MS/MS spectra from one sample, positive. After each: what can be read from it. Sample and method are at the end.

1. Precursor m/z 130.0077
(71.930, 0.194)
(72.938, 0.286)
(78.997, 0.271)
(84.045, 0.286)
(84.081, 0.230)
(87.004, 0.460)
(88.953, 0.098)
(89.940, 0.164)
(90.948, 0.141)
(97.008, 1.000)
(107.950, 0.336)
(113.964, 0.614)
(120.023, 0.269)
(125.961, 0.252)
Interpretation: Unknown. Observed at 1.8 min.

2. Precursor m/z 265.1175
(83.061, 0.047) C4H7N2+
(84.045, 0.209) C4H6NO+
(91.054, 0.132) C7H7+ benzyl/tropylium
(101.071, 0.035) C4H9N2O+
(129.066, 0.135) C5H9N2O2+
(130.050, 1.000) C5H8NO3+ (piece *C(CCC(N)=O)C(=O)O)
(131.053, 0.055)
(136.075, 0.165) C8H10NO+ (piece *NC(=O)Cc1ccccc1)
(147.076, 0.107) C5H11N2O3+ (piece *NC(CCC(N)=O)C(=O)O)
Interpretation: C13H16N2O4, seen as [M+H]+. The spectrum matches Phenylacetylglutamine, O=C(Cc1ccccc1)NC(CCC(N)=O)C(=O)O (MSI level 2). Class: Organic acids and derivatives / Carboxylic acids and derivatives. Observed at 1.9 min.

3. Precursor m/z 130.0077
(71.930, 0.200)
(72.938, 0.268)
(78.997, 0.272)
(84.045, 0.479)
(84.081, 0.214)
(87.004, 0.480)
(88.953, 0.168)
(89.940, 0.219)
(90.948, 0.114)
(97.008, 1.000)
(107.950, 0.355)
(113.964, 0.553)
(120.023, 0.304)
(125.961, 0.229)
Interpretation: Unknown. Observed at 1.9 min.

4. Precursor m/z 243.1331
(69.070, 0.095) C5H9+
(83.061, 0.074) C4H7N2+
(84.045, 0.188) C4H6NO+
(97.065, 0.044) C6H9O+
(101.060, 0.026)
(101.071, 0.065) C4H9N2O+
(102.091, 0.057) C5H12NO+
(109.065, 0.033)
(114.091, 0.118) C6H12NO+
(129.066, 0.219) C5H9N2O2+
(130.050, 1.000) C5H8NO3+
(131.053, 0.069)
(147.076, 0.120) C5H11N2O3+ (loss of C6H8O)
(226.107, 0.034)
Interpretation: C11H19N2O4+; most likely C11H18N2O4 as [M+H]+. No structure assigned. Class: Carboxylic acids and derivatives. Observed at 2.0 min.

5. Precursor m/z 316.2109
(62.061, 0.055) C2H8NO+
(81.070, 0.062) C6H9+
(84.081, 0.027)
(102.091, 1.000) C5H12NO+
(103.095, 0.070)
(115.039, 0.033)
(123.117, 0.220) C9H15+
(124.120, 0.029)
(128.107, 0.039)
(316.211, 0.430) C16H30NO5+ precursor
Interpretation: C16H30NO5+; most likely C16H29NO5 as [M+H]+. No structure assigned. Class: Fatty Acyls. Observed at 2.1 min.
Structure candidates for C16H29NO5 [M+H]+, most likely first: 0.11 COC(=O)CCC(=O)OCCN1C(C)(C)CC(O)CC1(C)C | 0.03 CC1(C)CC(OC(=O)CCCC(=O)O)CC(C)(C)N1CCO (in silico) | 0.03 COC(=O)CCC(=O)OC1CC(C)(C)N(CCO)C(C)(C)C1 (in silico) | 0.83 other

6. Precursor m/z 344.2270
(70.029, 0.034)
(81.867, 0.029)
(89.060, 1.000) C4H9O2+ (piece *CCOCCO)
(90.063, 0.064)
(90.977, 0.048)
(133.086, 0.626) C6H13O3+ (piece *CCOCCOCCO)
(155.961, 0.033)
(177.112, 0.095) C8H17O4+ (piece *CCOCCOCCOCCO)
(203.239, 0.032)
(235.969, 0.040)
(304.866, 0.030)
(327.200, 0.311) C14H31O8+ (loss of NH3)
(328.204, 0.047)
(338.835, 0.035)
Interpretation: Best structure, with high confidence: heptaethylene glycol, OCCOCCOCCOCCOCCOCCOCCO (C14H30O8, [M+NH4]+). Class: Organooxygen compounds. Observed at 2.2 min.
Structure candidates for C14H30O8 [M+NH4]+, most likely first: 0.94 heptaethylene glycol, OCCOCCOCCOCCOCCOCCOCCO | 0.06 other

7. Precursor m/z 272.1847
(58.066, 0.955) C3H8N+
(59.069, 0.046)
(81.070, 0.096) C6H9+
(84.081, 0.085) C5H10N+
(90.977, 0.074)
(115.039, 0.073) C5H7O3+
(123.047, 0.030)
(123.117, 0.290) C9H15+
(124.120, 0.037)
(140.143, 0.103) C9H18N+
(153.028, 0.073)
(232.985, 0.336)
(255.114, 0.030)
(272.185, 1.000) C14H26NO4+ precursor
Interpretation: C14H26NO4+; most likely C14H25NO4 as [M+H]+. No structure assigned. Observed at 2.2 min.
Structure candidates for C14H25NO4 [M+H]+, most likely first: 0.40 CC1(C)CC(OC(=O)CCCC(=O)O)CC(C)(C)N1 | 0.32 COC(=O)CCC(=O)OC1CC(C)(C)NC(C)(C)C1 | 0.08 CC(CC(=O)OC1CC(C)(C)NC(C)(C)C1)C(=O)O | 0.20 other

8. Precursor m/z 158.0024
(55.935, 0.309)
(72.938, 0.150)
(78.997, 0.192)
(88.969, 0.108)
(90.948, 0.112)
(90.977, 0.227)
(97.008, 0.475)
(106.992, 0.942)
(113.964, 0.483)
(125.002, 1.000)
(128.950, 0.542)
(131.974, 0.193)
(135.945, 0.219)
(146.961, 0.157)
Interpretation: Unknown. Observed at 2.5 min.

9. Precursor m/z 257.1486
(55.055, 0.065) C4H7+
(83.061, 0.079) C4H7N2+
(83.086, 0.145) C6H11+
(84.045, 0.218) C4H6NO+
(101.071, 0.075) C4H9N2O+
(111.080, 0.160) C7H11O+
(128.107, 0.145) C7H14NO+
(129.066, 0.302) C5H9N2O2+
(130.050, 1.000) C5H8NO3+
(131.053, 0.062)
(140.068, 0.322)
(147.076, 0.347) C5H11N2O3+
(240.122, 0.127) C12H18NO4+ (loss of NH3)
(257.149, 0.210) C12H21N2O4+ precursor
Interpretation: C12H21N2O4+; most likely C12H20N2O4 as [M+H]+. No structure assigned. Class: Carboxylic acids and derivatives. Observed at 2.6 min.
Structure candidates for C12H20N2O4 [M+H]+, most likely first: 0.17 N(2)-[(2E)-3-methylhex-2-enoyl]-glutamine, CCCC(C)=CC(=O)NC(CCC(N)=O)C(=O)O | 0.06 5-amino-2-(hept-2-enoylamino)-5-oxopentanoic acid, CCCCC=CC(=O)NC(CCC(N)=O)C(=O)O (in silico) | 0.77 other

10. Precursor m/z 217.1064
(55.055, 0.085) C4H7+
(80.948, 0.099)
(83.049, 0.185) C5H7O+
(89.060, 0.124) C4H9O2+
(101.060, 0.153) C5H9O2+
(111.044, 0.670) C6H7O2+
(127.075, 0.043) C7H11O2+ (loss of C3H6O3)
(129.054, 0.189) C6H9O3+ (loss of C4H8O2)
(155.070, 1.000) C8H11O3+ (loss of C2H6O2)
(156.073, 0.097)
(173.080, 0.868) C8H13O4+ (loss of C2H4O)
(174.084, 0.089)
(199.096, 0.098) C10H15O4+ (loss of H2O)
(217.106, 0.625) C10H17O5+ precursor
Interpretation: The ion is C10H17O5+. Observed at 2.7 min.

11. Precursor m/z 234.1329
(83.049, 0.039)
(86.097, 0.026)
(89.060, 0.046) C4H9O2+
(101.060, 0.041) C5H9O2+
(111.044, 0.254) C6H7O2+
(112.047, 0.022)
(129.054, 0.066) C6H9O3+
(155.070, 0.357) C8H11O3+ (loss of C2H9NO2)
(156.073, 0.031)
(173.080, 0.495) C8H13O4+ (loss of C2H7NO)
(174.084, 0.054)
(199.096, 0.069) C10H15O4+ (loss of H2O + NH3)
(217.106, 1.000) C10H17O5+ (loss of NH3)
(218.110, 0.146)
Interpretation: The ion is C10H20NO5+. Observed at 2.7 min.

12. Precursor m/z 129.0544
(59.050, 0.982) C3H7O+ (loss of C3H2O2)
(74.024, 0.036)
(78.997, 0.053)
(82.065, 0.031)
(84.045, 0.083)
(84.081, 0.065)
(87.004, 0.092)
(88.953, 0.039)
(97.008, 0.206)
(101.060, 1.000) C5H9O2+ (loss of CO)
(102.063, 0.054)
(107.951, 0.033)
(113.964, 0.046)
(120.023, 0.061)
Interpretation: The ion is C6H9O3+. Possibly formed in the source. Observed at 2.7 min.

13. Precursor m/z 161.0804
(57.071, 0.047) C4H9+
(59.050, 0.164) C3H7O+
(84.960, 0.103)
(89.060, 0.058) C4H9O2+ (loss of C3H4O2)
(101.060, 1.000) C5H9O2+ (loss of C2H4O2)
(102.063, 0.090)
(116.966, 0.041)
(129.054, 0.423) C6H9O3+ (loss of CH4O)
(130.058, 0.049)
(132.969, 0.040)
(138.034, 0.171)
(139.029, 0.063)
(139.982, 0.088)
(140.029, 0.026)
Interpretation: C7H13O4+; most likely C7H12O4 as [M+H]+. No structure assigned. Observed at 2.7 min.
Structure candidates for C7H12O4 [M+H]+, most likely first: 0.37 Dimethyl glutarate, COC(=O)CCCC(=O)OC | 0.04 Methyl hexanedioate, COC(=O)CCCCC(=O)O | 0.03 dimethyl 2-methylbutanedioate, COC(=O)CC(C)C(=O)OC | 0.56 other

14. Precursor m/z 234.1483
(69.034, 0.023)
(84.081, 0.166) C5H10N+
(86.097, 0.043) C5H12N+
(113.060, 1.000) C6H9O2+
(217.106, 0.028)
(234.148, 0.105) C14H20NO2+ precursor
Interpretation: The ion is C14H20NO2+. Observed at 2.7 min.

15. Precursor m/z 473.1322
(85.029, 0.174) C4H5O2+
(92.050, 0.132) C6H6N+
(108.044, 0.801) C6H6NO+
(124.039, 0.188) C6H6NO2+
(134.060, 0.131) C8H8NO+
(156.011, 0.275) C6H6NO2S+
(156.076, 1.000) C6H10N3O2+
(218.022, 0.199)
(254.102, 0.228) C12H16NO5+
(311.080, 0.715) C12H15N4O4S+
(312.083, 0.095)
(318.063, 0.114) C12H16NO7S+
(353.090, 0.370)
(473.132, 0.509) C18H25N4O9S+ precursor
Interpretation: C18H25N4O9S+; most likely C18H24N4O9S as [M+H]+. No structure assigned. Class: Benzene and substituted derivatives. Observed at 2.8 min.
Structure candidates for C18H24N4O9S [M+H]+, most likely first: 0.18 COc1cc(NS(=O)(=O)c2ccc(NC3OC(CO)C(O)C(O)C3O)cc2)nc(OC)n1 (in silico) | 0.82 other

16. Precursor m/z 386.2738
(59.050, 0.449) C3H7O+
(87.044, 0.096) C4H7O2+
(89.060, 1.000) C4H9O2+
(101.060, 0.077) C5H9O2+
(101.999, 0.040)
(103.075, 0.249) C5H11O2+
(133.086, 0.455) C6H13O3+
(146.809, 0.042)
(147.101, 0.263) C7H15O3+
(163.039, 0.042)
(191.127, 0.075) C9H19O4+
(292.345, 0.040)
(365.393, 0.041)
(369.247, 0.110) C17H37O8+ (loss of NH3)
Interpretation: C17H40NO8+; most likely C17H36O8 as [M+NH4]+. No structure assigned. Class: Organooxygen compounds. Observed at 2.8 min.

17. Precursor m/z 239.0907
(147.080, 0.025)
(165.054, 0.040)
(175.075, 0.023)
(177.090, 0.022)
(179.070, 1.000) C10H11O3+ (loss of C2H4O2)
(180.073, 0.114)
(193.085, 0.970) C11H13O3+ (loss of CH2O2)
(194.089, 0.140)
(221.080, 0.147) C12H13O4+ (loss of H2O)
(222.084, 0.027)
(239.091, 0.368) C12H15O5+ precursor
Interpretation: C12H15O5+; most likely C12H14O5 as [M+H]+. No structure assigned. Observed at 2.8 min.
Structure candidates for C12H14O5 [M+H]+, most likely first: 0.40 3-carboxy-4-methyl-5-propylene-2-furanpropanoic acid, CC=Cc1oc(CCC(=O)O)c(C(=O)O)c1C | 0.05 3,4-dimethyl-5-carboxyethyl-2-furanacrylic acid, Cc1c(C=CC(=O)O)oc(CCC(=O)O)c1C | 0.55 other

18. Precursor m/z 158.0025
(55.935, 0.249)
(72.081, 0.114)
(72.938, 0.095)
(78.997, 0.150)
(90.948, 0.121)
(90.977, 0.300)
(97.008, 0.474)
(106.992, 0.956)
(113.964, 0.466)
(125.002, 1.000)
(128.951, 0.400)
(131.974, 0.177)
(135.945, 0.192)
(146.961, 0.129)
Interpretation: Not annotated. Observed at 2.9 min.

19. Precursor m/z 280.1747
(70.894, 0.058)
(80.017, 0.061)
(80.948, 0.160)
(82.945, 0.312)
(90.977, 0.199)
(103.015, 0.062)
(113.060, 1.000) C6H9O2+
(132.113, 0.073)
(149.023, 0.094)
(219.056, 0.113)
(234.960, 0.079)
Interpretation: C12H26NO6+; most likely C12H22O6 as [M+NH4]+. No structure assigned. Observed at 2.9 min.
Structure candidates for C12H22O6 [M+NH4]+, most likely first: 0.17 C=C(C)C(=O)OCCOCCOCCOCCO | 0.83 other

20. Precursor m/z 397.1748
(80.948, 0.021)
(91.055, 0.040) C7H7+
(117.070, 0.078) C9H9+
(118.065, 0.091) C8H8N+
(144.080, 0.023) C10H10N+
(146.096, 0.034) C10H12N+
(162.091, 0.026) C10H12NO+
(164.070, 0.075) C9H10NO2+
(190.086, 0.661) C11H12NO2+
(191.089, 0.081)
(235.107, 0.036) C12H15N2O3+
(351.169, 1.000) C21H23N2O3+ (loss of CH2O2)
(352.173, 0.259)
(397.175, 0.309) C22H25N2O5+ precursor
Interpretation: [M+H]+ of C22H24N2O5. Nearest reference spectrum Benazeprilat, C(CCc1ccccc1)(NC1CCc2ccccc2N(CC(=O)O)C1=O)C(=O)O; the fit is partial, so an isomer is as likely. Belongs to Carboxylic acids and derivatives. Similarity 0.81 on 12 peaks. Observed at 3.0 min.

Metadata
Sample origin: Homo sapiens
Instrument: Q Exactive
Study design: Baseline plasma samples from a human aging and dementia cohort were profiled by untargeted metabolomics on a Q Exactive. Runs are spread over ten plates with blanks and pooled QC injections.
Material: blood plasma
Title: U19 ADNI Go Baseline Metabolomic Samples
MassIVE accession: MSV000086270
